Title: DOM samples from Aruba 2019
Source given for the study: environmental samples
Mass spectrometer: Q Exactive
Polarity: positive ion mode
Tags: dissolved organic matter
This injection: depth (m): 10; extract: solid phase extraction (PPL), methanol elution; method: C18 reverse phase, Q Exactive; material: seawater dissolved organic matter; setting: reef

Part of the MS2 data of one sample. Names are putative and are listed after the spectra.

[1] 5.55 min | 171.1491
83.086 (14, C6H11+ (loss of C3H8N2O)), 89.071 (82, C3H9N2O+ (loss of C6H10)), 100.112 (7, C6H14N+ (loss of C3H5NO)), 142.146 (1), 171.149 (100, C9H19N2O+ precursor)
[2] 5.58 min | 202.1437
79.055 (9, C6H7+), 81.071 (3), 83.086 (11, C6H11+), 86.097 (3), 93.070 (6, C7H9+), 97.102 (37, C7H13+), 100.112 (2), 107.086 (36, C8H11+ (loss of C2H9NO3)), 109.102 (2), 111.081 (3), 124.112 (10, C8H14N+ (loss of C2H6O3)), 125.096 (49, C8H13O+ (loss of C2H7NO2)), 135.080 (27, C9H11O+ (loss of CH9NO2)), 142.123 (15, C8H16NO+ (loss of C2H4O2)), 152.107 (12, C9H14NO+ (loss of CH6O2)), 153.091 (22, C9H13O2+ (loss of CH7NO)), 157.122 (2), 167.107 (2), 170.118 (100, C9H16NO2+ (loss of CH4O)), 171.102 (3), 184.170 (3), 185.117 (2)
[3] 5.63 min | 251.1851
83.086 (4, C6H11+), 89.060 (100, C4H9O2+), 101.096 (9, C6H13O+), 107.071 (4, C4H11O3+), 111.044 (6), 112.048 (6), 115.076 (4), 116.079 (4), 129.055 (3), 130.058 (3), 133.086 (27, C6H13O3+), 143.070 (7), 144.074 (12), 145.122 (10, C8H17O2+), 151.096 (3, C6H15O4+), 161.081 (8), 162.084 (14), 177.112 (4, C8H17O4+ (loss of C4H10O)), 195.123 (9, C8H19O5+ (loss of C4H8)), 205.122 (2), 233.117 (2), 251.185 (10, C12H27O5+ precursor)
[4] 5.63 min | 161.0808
83.050 (28, C5H7O+ (loss of C2H6O3)), 97.065 (12, C6H9O+ (loss of CH2O2 + H2O)), 101.060 (13, C5H9O2+ (loss of C2H4O2)), 105.070 (1), 111.044 (77, C6H7O2+ (loss of CH6O2)), 115.076 (100, C6H11O2+ (loss of CH2O2)), 129.055 (49, C6H9O3+ (loss of CH4O)), 133.101 (1), 143.070 (16, C7H11O3+ (loss of H2O)), 147.065 (1), 161.081 (9, C7H13O4+ precursor)
[5] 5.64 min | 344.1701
95.086 (23, C7H11+), 98.061 (50), 107.086 (24, C8H11+), 109.102 (21, C8H13+), 144.066 (68), 198.113 (28, C10H16NO3+), 216.123 (73, C10H18NO4+), 217.122 (32, C14H17O2+), 235.132 (24, C14H19O3+), 245.117 (36, C15H17O3+ (loss of CH9NO4)), 245.153 (20), 249.112 (23, C14H17O4+ (loss of C2H9NO3)), 263.128 (62, C15H19O4+ (loss of CH7NO3)), 263.164 (23), 267.123 (26, C14H19O5+ (loss of C2H7NO2)), 281.138 (53, C15H21O5+ (loss of CH5NO2)), 291.123 (59, C16H19O5+ (loss of 2 H2O + NH3)), 291.159 (41), 309.133 (100, C16H21O6+ (loss of H2O + NH3)), 309.169 (33), 326.161 (58, C16H24NO6+ (loss of H2O)), 327.144 (42, C16H23O7+ (loss of NH3))
[6] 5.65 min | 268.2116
83.086 (5, C6H11+), 89.060 (100, C4H9O2+ (piece *CCOCCO)), 101.096 (11, C6H13O+ (piece *CCOCCCC)), 107.071 (5, C4H11O3+ (piece *OCCOCCO)), 121.102 (2), 123.081 (2), 133.086 (37, C6H13O3+ (piece *CCOCCOCCO)), 145.122 (20, C8H17O2+ (piece *CCOCCOCCCC)), 151.097 (4), 177.112 (9), 180.139 (3), 189.149 (2), 195.123 (23, C8H19O5+ (piece *OCCOCCOCCOCCO)), 205.122 (3), 207.159 (3), 215.107 (2), 233.117 (6), 250.113 (2), 250.146 (4), 250.181 (2), 251.129 (12), 251.185 (68, C12H27O5+ (loss of NH3))
[7] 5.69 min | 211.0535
81.070 (1), 95.050 (6, C6H7O+), 98.984 (1), 99.044 (1), 105.034 (62, C7H5O+), 105.070 (2), 107.086 (4, C8H11+), 119.086 (1), 133.101 (1), 135.081 (1), 135.117 (1), 149.060 (100, C9H9O2+ (loss of H2N2S)), 151.032 (1), 151.112 (1), 175.148 (1), 178.056 (1), 179.027 (15, C8H7N2OS+ (loss of CH4O)), 193.122 (2)
[8] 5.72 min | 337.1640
107.086 (18, C8H11+), 109.065 (20, C7H9O+), 119.086 (22, C9H11+), 133.101 (20, C10H13+), 145.101 (21, C11H13+), 157.101 (22, C12H13+), 159.117 (21, C12H15+), 171.116 (23, C13H15+), 173.133 (16, C13H17+), 175.112 (17, C12H15O+), 213.128 (20, C15H17O+), 217.122 (20, C14H17O2+), 227.143 (19, C16H19O+), 231.137 (22, C15H19O2+), 245.153 (21, C16H21O2+ (loss of C2H4O4)), 255.138 (21, C17H19O2+ (loss of CH6O4)), 259.133 (20, C16H19O3+ (loss of C2H6O3)), 273.148 (36, C17H21O3+ (loss of CH2O2 + H2O)), 291.159 (24, C17H23O4+ (loss of CH2O2)), 301.144 (38, C18H21O4+ (loss of 2 H2O)), 319.154 (58, C18H23O5+ (loss of H2O)), 337.164 (100, C18H25O6+ precursor)
[9] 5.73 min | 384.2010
173.096 (19, C12H13O+), 229.122 (19), 231.138 (22, C15H19O2+), 243.137 (23, C16H19O2+), 257.118 (23, C16H17O3+), 257.154 (34, C17H21O2+), 275.128 (24, C16H19O4+), 285.149 (48, C18H21O3+ (loss of CH9NO4)), 289.143 (20, C17H21O4+ (loss of C2H9NO3)), 291.159 (31, C17H23O4+ (loss of C2H7NO3)), 303.123 (37, C17H19O5+ (loss of C2H11NO2)), 303.159 (74, C18H23O4+ (loss of CH7NO3)), 313.144 (35, C19H21O4+ (loss of H9NO3)), 321.133 (35, C17H21O6+ (loss of C2H9NO)), 321.170 (37, C18H25O5+ (loss of CH5NO2)), 331.118 (25), 331.154 (72, C19H23O5+ (loss of 2 H2O + NH3)), 349.127 (60), 349.165 (100, C19H25O6+ (loss of H2O + NH3)), 367.138 (38), 367.176 (55, C19H27O7+ (loss of NH3)), 384.205 (23, C19H30NO7+ precursor)
[10] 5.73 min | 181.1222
79.055 (13, C6H7+), 81.070 (8, C6H9+), 91.055 (7, C7H7+ (loss of C4H10O2)), 93.070 (29, C7H9+ (loss of C4H8O2)), 95.050 (13, C6H7O+ (loss of C5H10O)), 95.086 (29, C7H11+ (loss of C4H6O2)), 105.070 (22, C8H9+ (loss of C3H8O2)), 107.086 (79, C8H11+ (loss of C3H6O2)), 109.065 (9, C7H9O+ (loss of C4H8O)), 109.101 (6, C8H13+ (loss of C3H4O2)), 111.081 (10, C7H11O+ (loss of C4H6O)), 119.086 (7, C9H11+ (loss of C2H6O2)), 121.065 (7, C8H9O+ (loss of C3H8O)), 121.101 (97, C9H13+ (loss of C2H4O2)), 123.081 (100, C8H11O+ (loss of C3H6O)), 125.060 (6, C7H9O2+ (loss of C4H8)), 135.081 (10, C9H11O+ (loss of C2H6O)), 135.117 (55, C10H15+ (loss of CH2O2)), 145.101 (19, C11H13+ (loss of 2 H2O)), 163.075 (7), 163.112 (77, C11H15O+ (loss of H2O)), 181.122 (84, C11H17O2+ precursor)
[11] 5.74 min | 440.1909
107.086 (23, C8H11+), 109.065 (22, C7H9O+), 285.150 (26, C18H21O3+), 295.170 (22, C20H23O2+), 313.143 (46, C19H21O4+), 313.180 (26, C20H25O3+), 317.139 (25, C18H21O5+), 323.165 (25), 331.154 (34, C19H23O5+), 341.138 (47, C20H21O5+ (loss of CH9NO4)), 341.175 (46), 345.167 (22), 359.148 (74, C20H23O6+ (loss of CH7NO3)), 359.186 (55), 369.171 (41), 377.160 (58, C20H25O7+ (loss of CH5NO2)), 387.143 (66), 387.181 (72), 405.154 (100, C21H25O8+ (loss of H2O + NH3)), 405.192 (88), 423.158 (59), 423.208 (22)
[12] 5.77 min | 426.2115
96.081 (27), 119.086 (24, C9H11+), 239.143 (22), 281.154 (24, C19H21O2+), 285.149 (24, C18H21O3+), 299.128 (23, C18H19O4+), 299.164 (24, C19H23O3+), 309.149 (24, C20H21O3+), 317.138 (24, C18H21O5+), 327.160 (57, C20H23O4+ (loss of CH9NO4)), 331.154 (26, C19H23O5+ (loss of C2H9NO3)), 345.133 (25, C19H21O6+ (loss of C2H11NO2)), 345.170 (77, C20H25O5+ (loss of CH7NO3)), 355.154 (38, C21H23O5+ (loss of H9NO3)), 363.143 (37, C19H23O7+ (loss of C2H9NO)), 363.181 (45, C20H27O6+ (loss of CH5NO2)), 373.126 (27), 373.165 (83, C21H25O6+ (loss of 2 H2O + NH3)), 391.137 (51), 391.176 (100, C21H27O7+ (loss of H2O + NH3)), 409.148 (36), 409.195 (41)

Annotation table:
1 (171.1491): Ion C9H19N2O+, likely [M+H]+ of C9H18N2O; structure open.
Structure candidates for C9H18N2O [M+H]+, most likely first: 8% 2-amino-N-cyclohexylpropanamide, CC(N)C(=O)NC1CCCCC1 | 4% 2-(methylamino)-N-(1-methylcyclopentyl)acetamide, CNCC(=O)NC1(C)CCCC1 | 4% 1-Cyclohexyl-3-ethylurea, CCNC(=O)NC1CCCCC1 | 84% something else
2 (202.1437): Ion C10H20NO3+, likely [M+H]+ of C10H19NO3; structure open. Class: Fatty Acyls.
Structure candidates for C10H19NO3 [M+H]+, most likely first: 42% methyl 9-amino-9-oxononanoate, COC(=O)CCCCCCCC(N)=O | 3% 10-amino-10-oxodecanoic acid, NC(=O)CCCCCCCCC(=O)O | 3% 8-amino-3,6-dimethyl-8-oxooctanoic acid, CC(CCC(C)CC(=O)O)CC(N)=O | 52% something else
3 (251.1851): Formula C12H26O5, ion [M+H]+. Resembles Tetraethyleneglycol monobutyl ether (CCCCOCCOCCOCCOCCO) but not peak for peak; possibly an isomer. Possibly an in-source product of 6.
4 (161.0808): Composition C7H13O4+; not identified further.
5 (344.1701): Composition C16H26NO7+; not identified further.
6 (268.2116): C12H26O5, seen as [M+NH4]+; assigned to Tetraethyleneglycol monobutyl ether, CCCCOCCOCCOCCOCCO. Class: Organooxygen compounds.
Structure candidates for C12H26O5 [M+NH4]+, most likely first: 90% Tetraethyleneglycol monobutyl ether, CCCCOCCOCCOCCOCCO | 10% something else
7 (211.0535): Level 4: C9H10N2O2S | [M+H]+.
8 (337.1640): Composition C18H25O6+; not identified further.
9 (384.2010): Ion C19H30NO7+, likely [M+NH4]+ of C19H26O7; structure open.
10 (181.1222): Composition C11H17O2+; not identified further.
11 (440.1909): Ion C21H30NO9+, likely [M+NH4]+ of C21H26O9; structure open.
12 (426.2115): Composition C21H32NO8+; not identified further.
